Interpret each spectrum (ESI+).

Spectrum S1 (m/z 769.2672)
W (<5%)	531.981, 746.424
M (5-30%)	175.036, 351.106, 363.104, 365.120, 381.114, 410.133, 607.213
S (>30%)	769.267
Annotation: Likely formula C37H46O16 ([M+Na]+, ion C37H46NaO16+). Confidence 0.95. Observed at 301 s.
Fragment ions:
175.036 = C8H8NaO3+
363.104 = C16H20NaO8+
365.120 = C16H22NaO8+
410.133 = C21H23NaO7+•
607.213 = C31H36NaO11+
769.267 = C37H46NaO16+ precursor
Possible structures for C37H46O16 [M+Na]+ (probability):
COc1cc(C2OCC3C(c4cc(OC)c(OC(CO)C(O)c5ccc(OC6OC(CO)C(O)C(O)C6O)c(OC)c5)c(OC)c4)OCC23)ccc1O (in silico), p=0.14
COc1cc(C2OC(c3cc(OC)c(OC(CO)C(O)c4ccc(OC5OC(CO)C(O)C(O)C5O)c(OC)c4)c(OC)c3)C3COCC23)ccc1O, p=0.04
not listed, p=0.82

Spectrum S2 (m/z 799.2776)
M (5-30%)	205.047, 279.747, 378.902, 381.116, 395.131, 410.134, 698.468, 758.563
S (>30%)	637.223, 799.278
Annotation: Likely formula C38H48O17 ([M+Na]+, ion C38H48NaO17+). Confidence 0.95. Observed at 302 s.
Fragment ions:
205.047 = C9H10NaO4+
381.116 = C16H22NaO9+
395.131 = C17H24NaO9+
410.134 = C21H23NaO7+•
637.223 = C32H38NaO12+
799.278 = C38H48NaO17+ precursor
Possible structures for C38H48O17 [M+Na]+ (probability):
COc1cc(C2Oc3c(OC)cc(C=CCO)cc3C2CO)cc(OC)c1OC(CO)C(O)c1cc(OC)c(OC2OC(CO)C(O)C(O)C2O)c(OC)c1 (in silico), p=0.06
COc1cc(C2OCC3C(c4cc(OC)c(OC(CO)C(O)c5cc(OC)c(OC6OC(CO)C(O)C(O)C6O)c(OC)c5)c(OC)c4)OCC23)ccc1O (in silico), p=0.05
not listed, p=0.89

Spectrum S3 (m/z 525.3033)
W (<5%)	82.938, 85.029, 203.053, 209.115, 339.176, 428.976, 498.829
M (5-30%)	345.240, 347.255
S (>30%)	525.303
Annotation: Likely formula C26H46O9 ([M+Na]+, ion C26H46NaO9+). Confidence 0.95. Observed at 303 s.
Fragment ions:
85.029 = C4H5O2+
203.053 = C6H12NaO6+
209.115 = C10H18NaO3+
345.240 = C20H34NaO3+
347.255 = C20H36NaO3+
525.303 = C26H46NaO9+ precursor

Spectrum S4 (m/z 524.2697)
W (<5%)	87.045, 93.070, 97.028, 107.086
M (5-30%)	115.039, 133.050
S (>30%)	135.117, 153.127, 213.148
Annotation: Likely formula C23H38O12 ([M+NH4]+, ion C23H42NO12+). Confidence 0.98. Observed at 309 s.
Fragment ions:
93.070 = C7H9+
107.086 = C8H11+
115.039 = C5H7O3+
133.050 = C5H9O4+
135.117 = C10H15+
153.127 = C10H17O+
213.148 = C12H21O3+

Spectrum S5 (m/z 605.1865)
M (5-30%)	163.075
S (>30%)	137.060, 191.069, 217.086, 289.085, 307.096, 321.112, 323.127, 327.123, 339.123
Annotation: Likely formula C29H32O14 ([M+H]+, ion C29H33O14+). Confidence 0.83. Observed at 321 s.
Fragment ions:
137.060 = C8H9O2+
163.075 = C10H11O2+
217.086 = C13H13O3+
289.085 = C19H13O3+
307.096 = C19H15O4+
321.112 = C20H17O4+
323.127 = C20H19O4+
327.123 = C19H19O5+
339.123 = C20H19O5+

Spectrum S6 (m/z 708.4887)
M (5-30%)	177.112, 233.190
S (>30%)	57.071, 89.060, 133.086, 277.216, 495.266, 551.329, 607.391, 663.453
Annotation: Ion formula C36H70NO12+; adduct and structure open. Confidence 0.93. Observed at 489 s.
Fragment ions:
57.071 = C4H9+
89.060 = C4H9O2+
133.086 = C6H13O3+
177.112 = C8H17O4+
233.190 = C16H25O+
277.216 = C18H29O2+

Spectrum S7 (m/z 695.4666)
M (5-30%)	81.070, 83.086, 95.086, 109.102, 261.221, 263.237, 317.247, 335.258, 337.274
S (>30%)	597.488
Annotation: Likely formula C39H67O8P ([M+H]+, ion C39H68O8P+). Confidence 0.96. Observed at 509 s.
Fragment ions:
81.070 = C6H9+
83.086 = C6H11+
95.086 = C7H11+
109.102 = C8H13+
261.221 = C18H29O+
263.237 = C18H31O+
317.247 = C21H33O2+
335.258 = C21H35O3+
337.274 = C21H37O3+
597.488 = C39H65O4+

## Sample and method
Source: Silphium terebinthinaceum
Acquired on: Orbitrap Fusion
Sample: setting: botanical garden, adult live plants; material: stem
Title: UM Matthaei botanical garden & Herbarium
